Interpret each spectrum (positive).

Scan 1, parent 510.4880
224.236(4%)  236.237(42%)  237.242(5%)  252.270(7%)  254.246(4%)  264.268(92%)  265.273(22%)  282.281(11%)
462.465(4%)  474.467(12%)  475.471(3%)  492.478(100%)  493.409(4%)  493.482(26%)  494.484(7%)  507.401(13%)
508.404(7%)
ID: Level 3: Cer 32:1;O2 | C32H63NO3 | [M+H]+. Retention time: 552 s.
Fragment ions: 236.237: C16H30N+ | 264.268: C18H34N+ | 282.281: C18H36NO+ | 474.467: C32H60NO+ | 492.478: C32H62NO2+

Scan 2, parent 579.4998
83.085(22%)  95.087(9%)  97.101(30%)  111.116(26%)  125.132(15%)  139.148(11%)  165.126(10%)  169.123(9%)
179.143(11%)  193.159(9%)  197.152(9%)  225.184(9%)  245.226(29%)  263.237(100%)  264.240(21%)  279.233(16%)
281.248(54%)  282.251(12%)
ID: The ion is C36H67O5+. Confidence 0.92. Retention time: 529 s.
Fragment ions: 83.085: C6H11+ | 95.087: C7H11+ | 97.101: C7H13+ | 111.116: C8H15+ | 125.132: C9H17+ | 139.148: C10H19+ | 169.123: C10H17O2+ | 179.143: C12H19O+ | 193.159: C13H21O+ | 225.184: C14H25O2+ | 245.226: C18H29+ | 263.237: C18H31O+ | 279.233: C18H31O2+ | 281.248: C18H33O2+

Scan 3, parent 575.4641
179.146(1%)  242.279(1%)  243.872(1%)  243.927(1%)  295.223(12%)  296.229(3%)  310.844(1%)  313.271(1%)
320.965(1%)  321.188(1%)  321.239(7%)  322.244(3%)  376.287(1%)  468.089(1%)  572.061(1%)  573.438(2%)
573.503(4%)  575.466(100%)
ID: Unassigned. Retention time: 519 s.

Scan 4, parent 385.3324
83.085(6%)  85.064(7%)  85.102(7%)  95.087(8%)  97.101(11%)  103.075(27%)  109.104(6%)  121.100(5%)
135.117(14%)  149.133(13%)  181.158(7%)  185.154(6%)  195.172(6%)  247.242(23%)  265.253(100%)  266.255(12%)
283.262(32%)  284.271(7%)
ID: Likely formula C23H44O4 ([M+H]+, ion C23H45O4+). Confidence 0.95. Retention time: 474 s.
Fragment ions: 83.085: C6H11+ | 85.064: C5H9O+ | 85.102: C6H13+ | 97.101: C7H13+ | 103.075: C5H11O2+ | 135.117: C10H15+ | 149.133: C11H17+ | 181.158: C12H21O+ | 185.154: C11H21O2+ | 265.253: C18H33O+ | 283.262: C18H35O2+
Possible structures for C23H44O4 [M+H]+ (probability): 9-pentanoyloxyoctadecanoic acid, CCCCCCCCCC(CCCCCCCC(=O)O)OC(=O)CCCC (0.20) | 12-pentanoyloxyoctadecanoic acid, CCCCCCC(CCCCCCCCCCC(=O)O)OC(=O)CCCC (0.08) | 12-(3-methylbutanoyloxy)octadecanoic acid, CCCCCCC(CCCCCCCCCCC(=O)O)OC(=O)CC(C)C (0.05) | 12-(oxan-2-yloxy)octadecanoic acid, CCCCCCC(CCCCCCCCCCC(=O)O)OC1CCCCO1 (0.04) | not listed (0.63)

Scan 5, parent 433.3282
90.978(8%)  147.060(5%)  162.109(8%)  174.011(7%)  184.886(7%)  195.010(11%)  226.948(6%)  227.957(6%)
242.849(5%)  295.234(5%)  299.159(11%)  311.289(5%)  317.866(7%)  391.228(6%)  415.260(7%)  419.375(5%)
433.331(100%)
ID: Unassigned. Retention time: 472 s.

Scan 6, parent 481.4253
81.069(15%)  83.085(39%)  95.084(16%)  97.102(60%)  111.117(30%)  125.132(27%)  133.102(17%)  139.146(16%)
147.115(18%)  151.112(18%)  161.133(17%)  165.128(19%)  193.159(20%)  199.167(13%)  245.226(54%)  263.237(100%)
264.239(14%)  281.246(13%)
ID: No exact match. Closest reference: *OC(CC=CCCCCCCCC(=O)O)CCCCCC with * = one 17:1 acyl chain ([M+H]+ 549.4877), shifted by -68.0626 (-C5H8). Formula C30H56O4, [M+H]+. The scaffold is a hypothesis. Retention time: 549 s.
Fragment ions: 81.069: C6H9+ | 83.085: C6H11+ | 97.102: C7H13+ | 111.117: C8H15+ | 151.112: C10H15O+ | 161.133: C12H17+ | 165.128: C11H17O+ | 193.159: C13H21O+ | 245.226: C18H29+ | 263.237: C18H31O+

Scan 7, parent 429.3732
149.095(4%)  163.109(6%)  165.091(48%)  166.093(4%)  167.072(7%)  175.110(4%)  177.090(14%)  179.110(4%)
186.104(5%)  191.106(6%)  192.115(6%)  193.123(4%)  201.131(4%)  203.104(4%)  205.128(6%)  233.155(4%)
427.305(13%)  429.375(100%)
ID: The ion is C29H49O2+. Confidence 0.96. Retention time: 546 s.
Fragment ions: 165.091: C10H13O2+ | 186.104: C13H14O+• | 191.106: C12H15O2+ | 192.115: C12H16O2+• | 193.123: C12H17O2+ | 233.155: C15H21O2+ | 429.375: precursor

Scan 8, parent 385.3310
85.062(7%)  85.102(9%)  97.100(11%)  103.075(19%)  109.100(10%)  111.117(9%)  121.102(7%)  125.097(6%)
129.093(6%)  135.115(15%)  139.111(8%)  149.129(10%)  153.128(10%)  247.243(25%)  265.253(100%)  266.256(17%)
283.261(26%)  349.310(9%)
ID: Likely formula C23H44O4 ([M+H]+, ion C23H45O4+). Likely class: Fatty Acyls. Confidence 0.95. Retention time: 474 s.
Fragment ions: 85.102: C6H13+ | 97.100: C7H13+ | 103.075: C5H11O2+ | 111.117: C8H15+ | 121.102: C9H13+ | 139.111: C9H15O+ | 153.128: C10H17O+ | 265.253: C18H33O+ | 349.310: C23H41O2+
Possible structures for C23H44O4 [M+H]+ (probability): 9-pentanoyloxyoctadecanoic acid, CCCCCCCCCC(CCCCCCCC(=O)O)OC(=O)CCCC (0.20) | 12-pentanoyloxyoctadecanoic acid, CCCCCCC(CCCCCCCCCCC(=O)O)OC(=O)CCCC (0.08) | 12-(3-methylbutanoyloxy)octadecanoic acid, CCCCCCC(CCCCCCCCCCC(=O)O)OC(=O)CC(C)C (0.05) | 12-(oxan-2-yloxy)octadecanoic acid, CCCCCCC(CCCCCCCCCCC(=O)O)OC1CCCCO1 (0.04) | not listed (0.63)

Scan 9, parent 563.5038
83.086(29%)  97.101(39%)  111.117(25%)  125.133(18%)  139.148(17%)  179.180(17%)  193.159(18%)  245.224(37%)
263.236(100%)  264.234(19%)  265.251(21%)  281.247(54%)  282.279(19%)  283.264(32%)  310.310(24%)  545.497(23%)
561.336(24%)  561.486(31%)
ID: The ion is C36H67O4+. Likely class: Fatty Acyls. Confidence 1.00. Retention time: 546 s.
Fragment ions: 83.086: C6H11+ | 97.101: C7H13+ | 111.117: C8H15+ | 125.133: C9H17+ | 139.148: C10H19+ | 179.180: C13H23+ | 193.159: C13H21O+ | 263.236: C18H31O+ | 265.251: C18H33O+ | 281.247: C18H33O2+ | 283.264: C18H35O2+

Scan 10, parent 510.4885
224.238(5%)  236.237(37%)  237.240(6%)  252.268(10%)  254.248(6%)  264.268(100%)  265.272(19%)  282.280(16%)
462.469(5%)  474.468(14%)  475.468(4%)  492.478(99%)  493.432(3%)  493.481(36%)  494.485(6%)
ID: Level 3: Cer 32:1;O2 | C32H63NO3 | [M+H]+. Retention time: 551 s.
Fragment ions: 224.238: C15H30N+ | 236.237: C16H30N+ | 252.268: C17H34N+ | 254.248: C16H32NO+ | 264.268: C18H34N+ | 282.280: C18H36NO+ | 462.469: C31H60NO+ | 474.468: C32H60NO+ | 492.478: C32H62NO2+

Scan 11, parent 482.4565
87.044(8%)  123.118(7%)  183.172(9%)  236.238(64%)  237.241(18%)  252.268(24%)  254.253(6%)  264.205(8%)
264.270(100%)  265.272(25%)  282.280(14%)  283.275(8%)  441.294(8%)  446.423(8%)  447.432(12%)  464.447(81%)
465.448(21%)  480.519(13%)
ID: Cer 30:1;O2, C30H59NO3, [M+H]+; ceramide by its class-specific fragments. Retention time: 521 s.
Fragment ions: 87.044: C4H7O2+ | 236.238: C16H30N+ | 252.268: C17H34N+ | 264.270: C18H34N+ | 282.280: C18H36NO+ | 464.447: C30H58NO2+

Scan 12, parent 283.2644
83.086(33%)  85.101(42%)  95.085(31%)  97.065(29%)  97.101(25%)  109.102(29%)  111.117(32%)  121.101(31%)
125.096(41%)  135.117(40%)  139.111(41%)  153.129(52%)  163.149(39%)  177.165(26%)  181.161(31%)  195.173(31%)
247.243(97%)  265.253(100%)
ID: The ion is C18H35O2+. Confidence 1.00. Retention time: 456 s.
Fragment ions: 83.086: C6H11+ | 85.101: C6H13+ | 95.085: C7H11+ | 97.065: C6H9O+ | 97.101: C7H13+ | 109.102: C8H13+ | 111.117: C8H15+ | 121.101: C9H13+ | 125.096: C8H13O+ | 135.117: C10H15+ | 139.111: C9H15O+ | 247.243: C18H31+ | 265.253: C18H33O+

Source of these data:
Source: Homo sapiens
MS platform: impact
Study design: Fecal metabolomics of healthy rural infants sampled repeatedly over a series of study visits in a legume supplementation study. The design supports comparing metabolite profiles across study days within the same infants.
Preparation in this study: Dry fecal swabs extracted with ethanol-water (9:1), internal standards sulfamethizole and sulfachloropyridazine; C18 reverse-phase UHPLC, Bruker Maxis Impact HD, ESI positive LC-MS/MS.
Extract: ethanol-water (9:1)
Clinical group: healthy
Material: feces
Method: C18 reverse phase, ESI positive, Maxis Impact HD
Time: day 24
Project: Malawi Legume Study
MassIVE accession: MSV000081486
